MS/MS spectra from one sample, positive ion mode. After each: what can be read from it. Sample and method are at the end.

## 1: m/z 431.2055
{133.065, 100} [C9H9O+] {415.210, 34} {119.085, 24} [C9H11+] {297.132, 20} [C15H21O6+] {135.081, 15} [C9H11O+]
Interpretation: Ion C24H31O7+, likely [M+H]+ of C24H30O7; structure open. It comes off at 0.6 min.

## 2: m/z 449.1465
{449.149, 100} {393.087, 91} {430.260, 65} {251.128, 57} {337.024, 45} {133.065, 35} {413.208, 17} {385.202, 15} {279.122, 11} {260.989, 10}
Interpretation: Unassigned. It comes off at 1.0 min.

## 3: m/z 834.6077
{834.614, 100} {184.074, 26} [C5H15NO4P+] {522.354, 10} [C26H53NO7P+] {635.384, 10} {504.344, 7} [C26H51NO6P+] {125.000, 3} [C2H6O4P+] {339.290, 3} [C21H39O3+] {133.085, 2} {177.112, 2} {817.582, 2} [C48H82O8P+ (NH3 lost)]
Interpretation: Fragments are those of a phosphatidylcholine. Mass fits PC 40:6, C48H84NO8P, as [M+H]+. It comes off at 1.7 min.

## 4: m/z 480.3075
{480.310, 100} [C23H47NO7P+ precursor] {339.290, 66} [C21H39O3+] {462.299, 22} [C23H45NO6P+ (H2O lost)] {308.294, 6} [C20H38NO+] {419.258, 5} [C21H40O6P+ (C2H7NO lost)] {184.073, 5} [C5H15NO4P+] {240.100, 3}
Interpretation: Composition C23H47NO7P+; not identified further. Class: Glycerophospholipids. It comes off at 2.0 min.

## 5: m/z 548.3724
{548.371, 100} [C28H55NO7P+ precursor] {184.073, 16} [C5H15NO4P+] {531.275, 14} {531.388, 9} {530.361, 6} [C28H53NO6P+ (H2O lost)] {489.238, 5} {119.086, 5} [C9H11+] {104.108, 4} [C5H14NO+] {397.202, 1} {263.128, 1} [C15H19O4+]
Interpretation: [M+H]+ of LPC 20:2, C28H54NO7P (rule-based lipid annotation). It comes off at 2.0 min.

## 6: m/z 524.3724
{524.370, 100} [C26H55NO7P+ precursor] {506.360, 88} [C26H53NO6P+ (H2O lost)] {184.074, 66} [C5H15NO4P+] {341.307, 17} [C21H41O3+] {104.109, 16} [C5H14NO+] {522.700, 11} {125.001, 10} [C2H6O4P+] {258.111, 8} {447.288, 7} {86.099, 6}
Interpretation: C26H54NO7P, [M+H]+: LPC 18:0 or an isomer (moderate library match). Belongs to lysophosphatidylcholine. It comes off at 2.4 min.

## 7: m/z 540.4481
{540.448, 100} [C28H62NO8+ precursor] {327.203, 48} [C14H31O8+] {526.378, 14} {133.087, 12} {527.381, 10} {523.422, 7} [C28H59O8+ (NH3 lost)] {177.113, 6} {89.061, 5} {184.074, 3}
Interpretation: Ion C28H62NO8+, likely [M+NH4]+ of C28H58O8; structure open. It comes off at 2.4 min.
Candidates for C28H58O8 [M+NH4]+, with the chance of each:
- CCCCCCCCCCCCCCOCCOCCOCCOCCOCCOCCOCCO 0.21
- CCCCCCCCCCCCC(C)OCCOCCOCCOCCOCCOCCOCCO (in silico) 0.05
- other 0.74

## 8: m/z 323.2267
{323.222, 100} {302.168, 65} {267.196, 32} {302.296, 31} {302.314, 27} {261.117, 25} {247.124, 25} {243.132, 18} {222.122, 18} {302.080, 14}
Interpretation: Unassigned. It comes off at 3.2 min.

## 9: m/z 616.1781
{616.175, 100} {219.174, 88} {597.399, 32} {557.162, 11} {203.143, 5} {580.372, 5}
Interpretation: No confident match or formula. It comes off at 3.2 min.

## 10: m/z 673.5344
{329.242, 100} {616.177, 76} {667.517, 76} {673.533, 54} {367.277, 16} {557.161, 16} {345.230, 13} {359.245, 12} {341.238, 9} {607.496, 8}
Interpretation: No confident match or formula. It comes off at 3.2 min.

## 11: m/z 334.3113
{334.311, 100} [C22H40NO+ precursor] {317.285, 66} [C22H37O+ (NH3 lost)] {81.071, 11} [C6H9+] {135.117, 8} [C10H15+] {67.055, 8} [C5H7+] {95.086, 7} [C7H11+] {299.273, 7} [C22H35+ (H2O + NH3 lost)] {149.134, 6} [C11H17+] {289.292, 5} [C21H37+ (CH3NO lost)] {147.117, 5} [C11H15+]
Interpretation: Composition C22H40NO+; not identified further. It comes off at 3.3 min.

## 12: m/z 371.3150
{129.054, 100} [C6H9O3+] {147.066, 87} [C6H11O4+] {371.314, 73} [C22H43O4+ precursor] {259.194, 48} [C14H27O4+] {241.180, 44} [C14H25O3+] {326.344, 39} {59.062, 26} {101.060, 21} [C5H9O2+] {354.349, 20} {55.057, 15}
Interpretation: Ion C22H43O4+, likely [M+H]+ of C22H42O4; structure open. Class: Fatty Acyls. It comes off at 4.3 min.
Candidates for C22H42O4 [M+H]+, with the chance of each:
- Di(2-ethylhexyl) adipate, CCCCC(CC)COC(=O)CCCCC(=O)OCC(CC)CCCC 0.30
- Dioctyl adipate, CCCCCCCCOC(=O)CCCCC(=O)OCCCCCCCC 0.12
- bis(6-methylheptyl) hexanedioate, CC(C)CCCCCOC(=O)CCCCC(=O)OCCCCCC(C)C 0.04
- other 0.54

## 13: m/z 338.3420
{338.343, 100} [C22H44NO+ precursor] {321.317, 23} [C22H41O+ (NH3 lost)] {303.305, 13} [C22H39+ (H2O + NH3 lost)] {135.117, 5} [C10H15+] {69.072, 4} {83.087, 4} [C6H11+] {97.102, 4} [C7H13+] {149.133, 4} [C11H17+] {57.073, 3} {121.101, 3} [C9H13+]
Interpretation: Composition C22H44NO+; not identified further. Class: Fatty Acyls. It comes off at 4.5 min.

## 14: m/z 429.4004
{411.384, 100} [C26H51O3+ (H2O lost)] {393.374, 57} [C26H49O2+ (2 H2O lost)] {109.102, 44} [C8H13+] {127.112, 11} [C8H15O+] {267.269, 6} [C18H35O+] {67.056, 6}
Interpretation: Ion C26H53O4+, likely [M+H]+ of C26H52O4; structure open. Class: Fatty Acyls. It comes off at 4.6 min.

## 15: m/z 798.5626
{780.554, 100} [C44H79NO8P+ (H2O lost)] {798.566, 27} [C44H81NO9P+ precursor] {184.073, 17} [C5H15NO4P+] {391.287, 12} [C24H39O4+]
Interpretation: Ion C44H81NO9P+, likely [M+H]+ of C44H80NO9P; structure open. Class: Glycerophospholipids. It comes off at 5.6 min.

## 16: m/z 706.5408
{706.540, 100} [C38H77NO8P+ precursor] {184.074, 67} [C5H15NO4P+] {369.352, 6} [C27H45+] {185.077, 4}
Interpretation: phosphatidylcholine; PC 30:0; C38H76NO8P; [M+H]+. It comes off at 6.1 min.

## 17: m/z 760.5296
{184.074, 100} [C5H15NO4P+] {185.077, 40} {186.078, 17} {758.139, 8}
Interpretation: Level 3: PC O-36:8 | C44H74NO7P | [M+H]+. It comes off at 6.3 min.

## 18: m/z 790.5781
{790.576, 100} [C46H81NO7P+ precursor] {184.074, 26} [C5H15NO4P+] {785.589, 10} {649.519, 3} {185.077, 2}
Interpretation: Level 3: PC O-38:7 | C46H80NO7P | [M+H]+. It comes off at 6.5 min.

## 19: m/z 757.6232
{757.623, 100} [C43H86N2O6P+ precursor] {184.074, 43} [C5H15NO4P+] {732.611, 20} {698.484, 6} {574.491, 3}
Interpretation: Ion C43H86N2O6P+, likely [M+H]+ of C43H85N2O6P; structure open. Class: Sphingolipids. It comes off at 6.7 min.

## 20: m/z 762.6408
{184.074, 100} [C5H15NO4P+] {185.077, 40} {186.078, 18} {760.150, 8} {758.574, 6}
Interpretation: Level 3: PC O-35:0 | C43H88NO7P | [M+H]+. Only the total of carbons and double bonds is known. It comes off at 6.8 min.

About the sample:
Source: Mus musculus
Study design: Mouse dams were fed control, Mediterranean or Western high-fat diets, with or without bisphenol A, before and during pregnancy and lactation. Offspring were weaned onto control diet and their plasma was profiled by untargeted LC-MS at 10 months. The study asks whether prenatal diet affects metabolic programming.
Preparation in this study: Plasma from 10-month-old offspring analysed by untargeted QTOF LC-MS; pooled plasma, experiment pool and lipid standard runs included.
Material: plasma
Treatment: maternal Mediterranean high-fat diet, no BPA
Time: 10 months
Data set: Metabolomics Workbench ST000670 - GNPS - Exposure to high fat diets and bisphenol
Keywords: Metabolomics Workbench, ST000670, MS analysis
